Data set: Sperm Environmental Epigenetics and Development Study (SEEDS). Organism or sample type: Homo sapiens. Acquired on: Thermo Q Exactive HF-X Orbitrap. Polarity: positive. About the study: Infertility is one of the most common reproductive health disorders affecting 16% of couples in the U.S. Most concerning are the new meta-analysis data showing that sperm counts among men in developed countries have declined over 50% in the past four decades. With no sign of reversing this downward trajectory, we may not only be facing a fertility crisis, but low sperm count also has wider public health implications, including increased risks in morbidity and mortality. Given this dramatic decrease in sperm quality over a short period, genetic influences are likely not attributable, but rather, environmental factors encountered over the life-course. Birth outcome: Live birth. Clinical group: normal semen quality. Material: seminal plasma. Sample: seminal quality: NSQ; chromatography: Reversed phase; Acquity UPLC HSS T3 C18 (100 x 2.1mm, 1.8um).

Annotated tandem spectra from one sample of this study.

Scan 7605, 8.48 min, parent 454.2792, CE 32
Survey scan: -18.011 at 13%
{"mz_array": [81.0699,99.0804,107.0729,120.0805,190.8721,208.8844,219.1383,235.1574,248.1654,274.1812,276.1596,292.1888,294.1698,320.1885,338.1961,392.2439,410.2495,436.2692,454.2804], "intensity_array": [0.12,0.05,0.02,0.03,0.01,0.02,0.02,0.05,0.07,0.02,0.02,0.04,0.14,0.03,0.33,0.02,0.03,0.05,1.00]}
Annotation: Tentative composition C24H40NO7+.
Peak formulas, by exact mass: m/z 81.0699 C6H9+; m/z 99.0804 C6H11O+; m/z 120.0805 C8H10N+; m/z 219.1383 C14H19O2+; m/z 235.1574 C14H21NO2+•; m/z 248.1654 C15H22NO2+; m/z 274.1812 C17H24NO2+; m/z 276.1596 C16H22NO3+; m/z 294.1698 C16H24NO4+; m/z 338.1961 C18H28NO5+; m/z 392.2439 C22H34NO5+; m/z 436.2692 C24H38NO6+; m/z 454.2804 C24H40NO7+ precursor

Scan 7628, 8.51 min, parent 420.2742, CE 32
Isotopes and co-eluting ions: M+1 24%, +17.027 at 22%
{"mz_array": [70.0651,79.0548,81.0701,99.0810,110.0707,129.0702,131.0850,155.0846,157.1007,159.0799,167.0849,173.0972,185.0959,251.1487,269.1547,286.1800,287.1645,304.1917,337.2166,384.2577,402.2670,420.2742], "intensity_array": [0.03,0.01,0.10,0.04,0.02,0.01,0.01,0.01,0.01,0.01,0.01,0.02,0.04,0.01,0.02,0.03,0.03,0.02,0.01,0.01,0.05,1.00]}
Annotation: Ion formula C24H38NO5+; adduct and structure open.
Peak formulas, by exact mass: m/z 70.0651 C4H8N+; m/z 79.0548 C6H7+; m/z 81.0701 C6H9+; m/z 99.0810 C6H11O+; m/z 129.0702 C10H9+; m/z 131.0850 C10H11+; m/z 157.1007 C12H13+; m/z 159.0799 C11H11O+; m/z 167.0849 C13H11+; m/z 173.0972 C12H13O+; m/z 185.0959 C13H13O+; m/z 286.1800 C18H24NO2+; m/z 287.1645 C18H23O3+; m/z 304.1917 C18H26NO3+; m/z 337.2166 C23H29O2+; m/z 420.2742 C24H38NO5+ precursor

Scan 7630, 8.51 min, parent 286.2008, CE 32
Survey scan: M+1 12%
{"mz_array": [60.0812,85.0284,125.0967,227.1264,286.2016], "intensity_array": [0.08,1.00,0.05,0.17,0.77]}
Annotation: Ion formula C15H28NO4+; adduct and structure open. Class: Fatty Acyls.
Peak formulas, by exact mass: m/z 60.0812 C3H10N+; m/z 85.0284 C4H5O2+; m/z 125.0967 C8H13O+; m/z 286.2016 C15H28NO4+ precursor

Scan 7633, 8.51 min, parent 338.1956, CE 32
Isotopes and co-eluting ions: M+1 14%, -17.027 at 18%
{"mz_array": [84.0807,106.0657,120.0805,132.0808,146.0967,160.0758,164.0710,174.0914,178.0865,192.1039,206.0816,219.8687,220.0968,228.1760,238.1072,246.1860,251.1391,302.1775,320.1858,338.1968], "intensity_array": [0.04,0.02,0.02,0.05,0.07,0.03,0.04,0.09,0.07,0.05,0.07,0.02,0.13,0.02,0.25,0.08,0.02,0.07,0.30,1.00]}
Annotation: Ion formula C18H28NO5+; adduct and structure open.
Peak formulas, by exact mass: m/z 84.0807 C5H10N+; m/z 106.0657 C7H8N+; m/z 120.0805 C8H10N+; m/z 132.0808 C9H10N+; m/z 146.0967 C10H12N+; m/z 160.0758 C10H10NO+; m/z 164.0710 C9H10NO2+; m/z 174.0914 C11H12NO+; m/z 178.0865 C10H12NO2+; m/z 206.0816 C11H12NO3+; m/z 220.0968 C12H14NO3+; m/z 238.1072 C12H16NO4+; m/z 246.1860 C16H24NO+; m/z 320.1858 C18H26NO4+; m/z 338.1968 C18H28NO5+ precursor

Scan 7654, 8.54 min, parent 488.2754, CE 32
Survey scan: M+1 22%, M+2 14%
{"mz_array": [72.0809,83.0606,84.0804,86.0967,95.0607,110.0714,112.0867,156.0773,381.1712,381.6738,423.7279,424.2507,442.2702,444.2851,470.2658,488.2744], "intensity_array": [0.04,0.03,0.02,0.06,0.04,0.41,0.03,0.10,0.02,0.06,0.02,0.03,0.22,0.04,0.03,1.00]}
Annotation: Tentative composition C26H38N3O6+.
Peak formulas, by exact mass: m/z 72.0809 C4H10N+; m/z 83.0606 C4H7N2+; m/z 84.0804 C5H10N+; m/z 86.0967 C5H12N+; m/z 95.0607 C5H7N2+; m/z 110.0714 C5H8N3+; m/z 112.0867 C5H10N3+; m/z 156.0773 C6H10N3O2+; m/z 381.1712 C23H25O5+; m/z 442.2702 C25H36N3O4+; m/z 444.2851 C25H38N3O4+; m/z 470.2658 C26H36N3O5+; m/z 488.2744 C26H38N3O6+ precursor

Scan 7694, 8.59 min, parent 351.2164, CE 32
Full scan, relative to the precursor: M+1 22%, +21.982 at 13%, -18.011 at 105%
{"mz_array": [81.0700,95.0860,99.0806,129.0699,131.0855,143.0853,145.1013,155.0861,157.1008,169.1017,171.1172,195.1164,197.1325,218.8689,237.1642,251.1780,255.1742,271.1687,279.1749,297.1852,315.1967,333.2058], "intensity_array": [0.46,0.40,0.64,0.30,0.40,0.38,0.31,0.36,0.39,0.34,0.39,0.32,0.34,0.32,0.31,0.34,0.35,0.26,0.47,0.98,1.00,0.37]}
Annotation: Ion formula C20H31O5+; adduct and structure open.
Peak formulas, by exact mass: m/z 81.0700 C6H9+; m/z 95.0860 C7H11+; m/z 99.0806 C6H11O+; m/z 129.0699 C10H9+; m/z 131.0855 C10H11+; m/z 143.0853 C11H11+; m/z 145.1013 C11H13+; m/z 155.0861 C12H11+; m/z 157.1008 C12H13+; m/z 169.1017 C13H13+; m/z 171.1172 C13H15+; m/z 237.1642 C18H21+; m/z 255.1742 C18H23O+; m/z 271.1687 C18H23O2+; m/z 279.1749 C20H23O+; m/z 297.1852 C20H25O2+; m/z 315.1967 C20H27O3+; m/z 333.2058 C20H29O4+

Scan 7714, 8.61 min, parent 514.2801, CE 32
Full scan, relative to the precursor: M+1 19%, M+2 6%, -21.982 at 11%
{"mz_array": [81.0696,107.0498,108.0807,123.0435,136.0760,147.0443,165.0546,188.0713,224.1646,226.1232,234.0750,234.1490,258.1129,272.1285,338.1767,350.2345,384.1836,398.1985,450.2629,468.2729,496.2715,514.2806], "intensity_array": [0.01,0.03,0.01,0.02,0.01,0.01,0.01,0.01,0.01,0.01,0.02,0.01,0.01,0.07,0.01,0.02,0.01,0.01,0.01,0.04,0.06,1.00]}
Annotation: Ion formula C29H40NO7+; adduct and structure open.
Peak formulas, by exact mass: m/z 81.0696 C6H9+; m/z 107.0498 C7H7O+; m/z 108.0807 C7H10N+; m/z 123.0435 C7H7O2+; m/z 136.0760 C8H10NO+; m/z 147.0443 C9H7O2+; m/z 165.0546 C9H9O3+; m/z 188.0713 C11H10NO2+; m/z 224.1646 C13H22NO2+; m/z 226.1232 C15H16NO+; m/z 234.1490 C14H20NO2+; m/z 258.1129 C15H16NO3+; m/z 272.1285 C16H18NO3+; m/z 450.2629 C28H36NO4+; m/z 496.2715 C29H38NO6+; m/z 514.2806 C29H40NO7+ precursor

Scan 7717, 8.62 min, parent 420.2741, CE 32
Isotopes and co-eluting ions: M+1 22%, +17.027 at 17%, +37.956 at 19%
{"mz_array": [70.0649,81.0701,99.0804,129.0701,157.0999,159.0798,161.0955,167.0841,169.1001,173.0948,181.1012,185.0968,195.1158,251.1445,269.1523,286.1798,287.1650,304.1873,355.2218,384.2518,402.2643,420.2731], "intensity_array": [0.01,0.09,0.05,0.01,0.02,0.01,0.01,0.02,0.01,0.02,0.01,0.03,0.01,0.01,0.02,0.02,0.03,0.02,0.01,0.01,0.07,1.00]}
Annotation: Ion formula C24H38NO5+; adduct and structure open.
Peak formulas, by exact mass: m/z 70.0649 C4H8N+; m/z 81.0701 C6H9+; m/z 99.0804 C6H11O+; m/z 129.0701 C10H9+; m/z 159.0798 C11H11O+; m/z 161.0955 C11H13O+; m/z 181.1012 C14H13+; m/z 185.0968 C13H13O+; m/z 286.1798 C18H24NO2+; m/z 287.1650 C18H23O3+; m/z 402.2643 C24H36NO4+; m/z 420.2731 C24H38NO5+ precursor

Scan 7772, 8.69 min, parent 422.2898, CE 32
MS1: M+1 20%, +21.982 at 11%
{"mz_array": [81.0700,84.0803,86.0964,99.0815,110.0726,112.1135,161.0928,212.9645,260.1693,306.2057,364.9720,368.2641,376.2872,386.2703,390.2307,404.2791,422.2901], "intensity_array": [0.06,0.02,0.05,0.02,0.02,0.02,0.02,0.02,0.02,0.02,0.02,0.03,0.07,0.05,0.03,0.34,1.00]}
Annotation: Ion formula C24H40NO5+; adduct and structure open.
Peak formulas, by exact mass: m/z 81.0700 C6H9+; m/z 84.0803 C5H10N+; m/z 86.0964 C5H12N+; m/z 99.0815 C6H11O+; m/z 306.2057 C18H28NO3+; m/z 386.2703 C24H36NO3+; m/z 404.2791 C24H38NO4+; m/z 422.2901 C24H40NO5+ precursor

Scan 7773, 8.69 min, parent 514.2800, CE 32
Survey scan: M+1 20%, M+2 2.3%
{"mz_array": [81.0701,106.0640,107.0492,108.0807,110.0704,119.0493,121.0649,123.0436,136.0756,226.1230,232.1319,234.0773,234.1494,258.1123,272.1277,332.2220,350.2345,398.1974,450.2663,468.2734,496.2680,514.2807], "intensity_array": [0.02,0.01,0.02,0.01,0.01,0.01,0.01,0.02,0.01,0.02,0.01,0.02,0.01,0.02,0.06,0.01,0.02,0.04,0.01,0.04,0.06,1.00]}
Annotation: Ion formula C29H40NO7+; adduct and structure open.
Peak formulas, by exact mass: m/z 81.0701 C6H9+; m/z 107.0492 C7H7O+; m/z 108.0807 C7H10N+; m/z 119.0493 C8H7O+; m/z 121.0649 C8H9O+; m/z 123.0436 C7H7O2+; m/z 136.0756 C8H10NO+; m/z 226.1230 C15H16NO+; m/z 234.1494 C14H20NO2+; m/z 258.1123 C15H16NO3+; m/z 272.1277 C16H18NO3+; m/z 332.2220 C20H30NO3+; m/z 398.1974 C23H28NO5+; m/z 468.2734 C28H38NO5+; m/z 496.2680 C29H38NO6+; m/z 514.2807 C29H40NO7+ precursor

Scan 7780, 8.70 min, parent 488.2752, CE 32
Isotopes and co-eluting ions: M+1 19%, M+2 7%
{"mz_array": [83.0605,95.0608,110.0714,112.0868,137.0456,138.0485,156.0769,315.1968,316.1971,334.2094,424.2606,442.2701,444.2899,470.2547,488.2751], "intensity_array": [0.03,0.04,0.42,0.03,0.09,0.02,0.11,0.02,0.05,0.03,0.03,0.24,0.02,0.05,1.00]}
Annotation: Tentative composition C26H38N3O6+. This ion alone may not settle the call.
Peak formulas, by exact mass: m/z 83.0605 C4H7N2+; m/z 95.0608 C5H7N2+; m/z 110.0714 C5H8N3+; m/z 112.0868 C5H10N3+; m/z 156.0769 C6H10N3O2+; m/z 315.1968 C20H27O3+; m/z 424.2606 C25H34N3O3+; m/z 442.2701 C25H36N3O4+; m/z 488.2751 C26H38N3O6+ precursor

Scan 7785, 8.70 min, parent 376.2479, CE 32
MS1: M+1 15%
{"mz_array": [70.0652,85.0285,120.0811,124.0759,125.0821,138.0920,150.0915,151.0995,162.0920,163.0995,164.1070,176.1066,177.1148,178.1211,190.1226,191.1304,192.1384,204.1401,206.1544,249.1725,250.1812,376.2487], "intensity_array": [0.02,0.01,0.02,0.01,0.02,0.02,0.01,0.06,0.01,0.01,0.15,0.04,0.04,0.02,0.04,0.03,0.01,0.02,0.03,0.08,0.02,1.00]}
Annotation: Ion formula C22H34NO4+; adduct and structure open.
Peak formulas, by exact mass: m/z 70.0652 C4H8N+; m/z 85.0285 C4H5O2+; m/z 120.0811 C8H10N+; m/z 124.0759 C7H10NO+; m/z 138.0920 C8H12NO+; m/z 150.0915 C9H12NO+; m/z 151.0995 C9H13NO+•; m/z 162.0920 C10H12NO+; m/z 164.1070 C10H14NO+; m/z 176.1066 C11H14NO+; m/z 190.1226 C12H16NO+; m/z 191.1304 C12H17NO+•; m/z 192.1384 C12H18NO+; m/z 206.1544 C13H20NO+; m/z 249.1725 C15H23NO2+•; m/z 250.1812 C15H24NO2+; m/z 376.2487 C22H34NO4+ precursor

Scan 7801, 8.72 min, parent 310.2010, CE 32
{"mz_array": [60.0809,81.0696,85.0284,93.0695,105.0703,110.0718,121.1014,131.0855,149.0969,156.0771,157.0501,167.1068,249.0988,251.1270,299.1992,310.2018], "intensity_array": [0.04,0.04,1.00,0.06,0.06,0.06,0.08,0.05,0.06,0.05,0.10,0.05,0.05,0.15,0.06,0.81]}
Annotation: Ion formula C17H28NO4+; adduct and structure open. Class: Fatty Acyls.
Peak formulas, by exact mass: m/z 60.0809 C3H10N+; m/z 81.0696 C6H9+; m/z 85.0284 C4H5O2+; m/z 93.0695 C7H9+; m/z 105.0703 C8H9+; m/z 121.1014 C9H13+; m/z 131.0855 C10H11+; m/z 149.0969 C10H13O+; m/z 157.0501 C7H9O4+; m/z 167.1068 C10H15O2+; m/z 251.1270 C14H19O4+; m/z 310.2018 C17H28NO4+ precursor

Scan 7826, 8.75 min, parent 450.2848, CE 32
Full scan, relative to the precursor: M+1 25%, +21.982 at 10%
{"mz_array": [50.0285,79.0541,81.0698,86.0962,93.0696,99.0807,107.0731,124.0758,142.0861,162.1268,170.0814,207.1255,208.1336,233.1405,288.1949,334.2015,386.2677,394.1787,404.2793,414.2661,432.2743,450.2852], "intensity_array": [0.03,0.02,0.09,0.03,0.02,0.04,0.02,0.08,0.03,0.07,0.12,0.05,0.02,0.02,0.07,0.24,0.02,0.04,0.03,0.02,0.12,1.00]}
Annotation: Tentative composition C25H40NO6+.
Peak formulas, by exact mass: m/z 79.0541 C6H7+; m/z 81.0698 C6H9+; m/z 86.0962 C5H12N+; m/z 93.0696 C7H9+; m/z 99.0807 C6H11O+; m/z 107.0731 C7H9N+•; m/z 124.0758 C7H10NO+; m/z 142.0861 C7H12NO2+; m/z 170.0814 C8H12NO3+; m/z 207.1255 C12H17NO2+•; m/z 208.1336 C12H18NO2+; m/z 288.1949 C18H26NO2+; m/z 334.2015 C19H28NO4+; m/z 404.2793 C24H38NO4+; m/z 432.2743 C25H38NO5+; m/z 450.2852 C25H40NO6+ precursor

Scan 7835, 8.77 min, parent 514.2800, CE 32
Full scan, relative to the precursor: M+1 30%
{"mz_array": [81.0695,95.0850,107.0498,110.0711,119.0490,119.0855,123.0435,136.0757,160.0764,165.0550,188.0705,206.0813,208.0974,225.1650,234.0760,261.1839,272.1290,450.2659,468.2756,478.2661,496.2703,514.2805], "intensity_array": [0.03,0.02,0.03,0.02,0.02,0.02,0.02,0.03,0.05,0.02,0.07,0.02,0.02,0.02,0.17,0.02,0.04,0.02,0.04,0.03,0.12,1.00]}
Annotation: Tentative composition C29H40NO7+.
Peak formulas, by exact mass: m/z 81.0695 C6H9+; m/z 95.0850 C7H11+; m/z 107.0498 C7H7O+; m/z 119.0490 C8H7O+; m/z 119.0855 C9H11+; m/z 123.0435 C7H7O2+; m/z 136.0757 C8H10NO+; m/z 160.0764 C10H10NO+; m/z 165.0550 C9H9O3+; m/z 188.0705 C11H10NO2+; m/z 206.0813 C11H12NO3+; m/z 208.0974 C11H14NO3+; m/z 234.0760 C12H12NO4+; m/z 272.1290 C16H18NO3+; m/z 450.2659 C28H36NO4+; m/z 468.2756 C28H38NO5+; m/z 496.2703 C29H38NO6+; m/z 514.2805 C29H40NO7+ precursor

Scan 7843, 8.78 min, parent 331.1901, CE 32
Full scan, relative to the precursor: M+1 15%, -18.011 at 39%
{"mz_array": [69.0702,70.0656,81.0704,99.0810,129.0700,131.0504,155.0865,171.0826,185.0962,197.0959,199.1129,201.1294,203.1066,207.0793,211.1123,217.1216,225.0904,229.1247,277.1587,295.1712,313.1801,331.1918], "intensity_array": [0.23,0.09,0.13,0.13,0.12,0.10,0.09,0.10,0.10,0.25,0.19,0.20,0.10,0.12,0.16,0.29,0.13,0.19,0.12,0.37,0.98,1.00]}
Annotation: Ion formula C20H27O4+; adduct and structure open.
Peak formulas, by exact mass: m/z 69.0702 C5H9+; m/z 81.0704 C6H9+; m/z 99.0810 C6H11O+; m/z 129.0700 C10H9+; m/z 155.0865 C12H11+; m/z 185.0962 C13H13O+; m/z 197.0959 C14H13O+; m/z 203.1066 C13H15O2+; m/z 211.1123 C15H15O+; m/z 217.1216 C14H17O2+; m/z 277.1587 C20H21O+; m/z 313.1801 C20H25O3+; m/z 331.1918 C20H27O4+ precursor

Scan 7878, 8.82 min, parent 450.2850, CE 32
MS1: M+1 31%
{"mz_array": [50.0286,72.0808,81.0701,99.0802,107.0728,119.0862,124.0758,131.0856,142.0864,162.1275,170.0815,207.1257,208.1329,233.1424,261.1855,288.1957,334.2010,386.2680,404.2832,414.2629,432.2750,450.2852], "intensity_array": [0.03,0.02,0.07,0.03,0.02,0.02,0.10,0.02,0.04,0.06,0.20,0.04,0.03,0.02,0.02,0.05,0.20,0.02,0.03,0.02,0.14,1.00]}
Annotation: Ion formula C25H40NO6+; adduct and structure open.
Peak formulas, by exact mass: m/z 72.0808 C4H10N+; m/z 81.0701 C6H9+; m/z 99.0802 C6H11O+; m/z 107.0728 C7H9N+•; m/z 119.0862 C9H11+; m/z 124.0758 C7H10NO+; m/z 131.0856 C10H11+; m/z 142.0864 C7H12NO2+; m/z 162.1275 C11H16N+; m/z 170.0815 C8H12NO3+; m/z 207.1257 C12H17NO2+•; m/z 208.1329 C12H18NO2+; m/z 261.1855 C17H25O2+; m/z 288.1957 C18H26NO2+; m/z 334.2010 C19H28NO4+; m/z 386.2680 C24H36NO3+; m/z 414.2629 C25H36NO4+; m/z 432.2750 C25H38NO5+; m/z 450.2852 C25H40NO6+ precursor

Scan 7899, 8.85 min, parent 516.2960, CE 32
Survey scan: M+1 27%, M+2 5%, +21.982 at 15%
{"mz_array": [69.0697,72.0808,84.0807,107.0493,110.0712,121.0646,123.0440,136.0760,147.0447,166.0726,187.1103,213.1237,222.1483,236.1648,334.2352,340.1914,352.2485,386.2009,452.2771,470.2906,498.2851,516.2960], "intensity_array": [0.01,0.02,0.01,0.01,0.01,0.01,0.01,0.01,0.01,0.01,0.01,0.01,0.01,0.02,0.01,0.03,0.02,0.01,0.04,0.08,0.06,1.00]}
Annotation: Ion C29H42NO7+, likely [M+H]+ of C29H41NO7; structure open.
Peak formulas, by exact mass: m/z 69.0697 C5H9+; m/z 72.0808 C4H10N+; m/z 84.0807 C5H10N+; m/z 107.0493 C7H7O+; m/z 121.0646 C8H9O+; m/z 123.0440 C7H7O2+; m/z 136.0760 C8H10NO+; m/z 147.0447 C9H7O2+; m/z 222.1483 C13H20NO2+; m/z 236.1648 C14H22NO2+; m/z 340.1914 C21H26NO3+; m/z 352.2485 C20H34NO4+; m/z 452.2771 C25H40O7+•; m/z 470.2906 C28H40NO5+; m/z 498.2851 C29H40NO6+; m/z 516.2960 C29H42NO7+ precursor

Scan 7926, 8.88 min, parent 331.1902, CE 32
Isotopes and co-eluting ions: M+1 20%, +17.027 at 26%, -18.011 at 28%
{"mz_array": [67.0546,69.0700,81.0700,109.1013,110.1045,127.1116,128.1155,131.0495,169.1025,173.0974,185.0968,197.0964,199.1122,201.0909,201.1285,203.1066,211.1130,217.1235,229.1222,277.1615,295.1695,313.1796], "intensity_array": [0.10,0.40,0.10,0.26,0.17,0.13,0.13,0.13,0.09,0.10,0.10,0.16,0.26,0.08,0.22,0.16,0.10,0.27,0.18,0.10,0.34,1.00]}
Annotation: Not annotated.

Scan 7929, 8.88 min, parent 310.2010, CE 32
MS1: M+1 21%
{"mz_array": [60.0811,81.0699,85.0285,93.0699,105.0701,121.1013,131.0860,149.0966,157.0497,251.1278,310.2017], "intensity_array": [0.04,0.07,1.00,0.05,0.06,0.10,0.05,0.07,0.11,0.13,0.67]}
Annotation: Level 3: CAR 10:3 | C17H27NO4 | [M+H]+.
Peak formulas, by exact mass: m/z 60.0811 C3H10N+; m/z 81.0699 C6H9+; m/z 85.0285 C4H5O2+; m/z 93.0699 C7H9+; m/z 105.0701 C8H9+; m/z 121.1013 C9H13+; m/z 131.0860 C10H11+; m/z 149.0966 C10H13O+; m/z 157.0497 C7H9O4+; m/z 251.1278 C14H19O4+; m/z 310.2017 C17H28NO4+ precursor

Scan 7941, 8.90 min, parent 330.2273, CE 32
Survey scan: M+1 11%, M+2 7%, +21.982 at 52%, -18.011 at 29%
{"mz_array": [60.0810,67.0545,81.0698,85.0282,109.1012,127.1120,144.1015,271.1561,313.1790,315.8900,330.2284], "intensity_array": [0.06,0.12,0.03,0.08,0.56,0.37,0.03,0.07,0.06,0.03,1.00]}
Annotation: Ion C17H32NO5+, likely [M+H]+ of C17H31NO5; structure open.
Peak formulas, by exact mass: m/z 60.0810 C3H10N+; m/z 67.0545 C5H7+; m/z 81.0698 C6H9+; m/z 85.0282 C4H5O2+; m/z 109.1012 C8H13+; m/z 127.1120 C8H15O+; m/z 144.1015 C7H14NO2+; m/z 330.2284 C17H32NO5+ precursor

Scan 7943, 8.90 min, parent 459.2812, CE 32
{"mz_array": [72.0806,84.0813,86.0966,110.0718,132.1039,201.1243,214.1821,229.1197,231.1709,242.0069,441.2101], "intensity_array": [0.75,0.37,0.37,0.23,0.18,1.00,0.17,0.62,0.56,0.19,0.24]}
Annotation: Ion C21H39N4O7+, likely [M+H]+ of C21H38N4O7; structure open.
Peak formulas, by exact mass: m/z 72.0806 C4H10N+; m/z 84.0813 C5H10N+; m/z 86.0966 C5H12N+; m/z 110.0718 C5H8N3+; m/z 201.1243 C9H17N2O3+; m/z 231.1709 C11H23N2O3+

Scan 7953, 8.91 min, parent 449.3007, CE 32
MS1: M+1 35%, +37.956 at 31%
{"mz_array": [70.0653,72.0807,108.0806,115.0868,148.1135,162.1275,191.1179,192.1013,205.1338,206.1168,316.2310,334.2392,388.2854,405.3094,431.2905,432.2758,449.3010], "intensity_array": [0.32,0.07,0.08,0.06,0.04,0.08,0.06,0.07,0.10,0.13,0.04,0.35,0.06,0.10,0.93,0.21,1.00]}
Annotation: Ion formula C25H41N2O5+; adduct and structure open.
Peak formulas, by exact mass: m/z 70.0653 C4H8N+; m/z 72.0807 C4H10N+; m/z 108.0806 C7H10N+; m/z 115.0868 C5H11N2O+; m/z 162.1275 C11H16N+; m/z 191.1179 C11H15N2O+; m/z 192.1013 C11H14NO2+; m/z 205.1338 C12H17N2O+; m/z 206.1168 C12H16NO2+; m/z 388.2854 C24H38NO3+; m/z 431.2905 C25H39N2O4+; m/z 432.2758 C25H38NO5+; m/z 449.3010 C25H41N2O5+ precursor

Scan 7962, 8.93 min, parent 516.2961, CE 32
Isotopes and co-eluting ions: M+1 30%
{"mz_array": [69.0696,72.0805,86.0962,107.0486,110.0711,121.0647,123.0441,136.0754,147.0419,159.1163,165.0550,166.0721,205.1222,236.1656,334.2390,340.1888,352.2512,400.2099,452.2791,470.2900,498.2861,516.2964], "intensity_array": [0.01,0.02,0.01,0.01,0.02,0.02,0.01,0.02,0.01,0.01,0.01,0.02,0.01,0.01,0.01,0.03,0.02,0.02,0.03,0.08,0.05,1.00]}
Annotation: Ion C29H42NO7+, likely [M+H]+ of C29H41NO7; structure open.
Peak formulas, by exact mass: m/z 69.0696 C5H9+; m/z 72.0805 C4H10N+; m/z 86.0962 C5H12N+; m/z 107.0486 C7H7O+; m/z 121.0647 C8H9O+; m/z 123.0441 C7H7O2+; m/z 136.0754 C8H10NO+; m/z 159.1163 C12H15+; m/z 165.0550 C9H9O3+; m/z 205.1222 C13H17O2+; m/z 236.1656 C14H22NO2+; m/z 334.2390 C20H32NO3+; m/z 340.1888 C18H28O6+•; m/z 452.2791 C28H38NO4+; m/z 470.2900 C28H40NO5+; m/z 498.2861 C29H40NO6+; m/z 516.2964 C29H42NO7+ precursor

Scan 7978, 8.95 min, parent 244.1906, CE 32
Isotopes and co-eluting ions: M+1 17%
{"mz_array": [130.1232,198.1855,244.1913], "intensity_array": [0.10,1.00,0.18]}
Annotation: Ion C13H26NO3+, likely [M+H]+ of C13H25NO3; structure open. Class: Carboxylic acids and derivatives.
Peak formulas, by exact mass: m/z 130.1232 C7H16NO+; m/z 198.1855 C12H24NO+; m/z 244.1913 C13H26NO3+ precursor
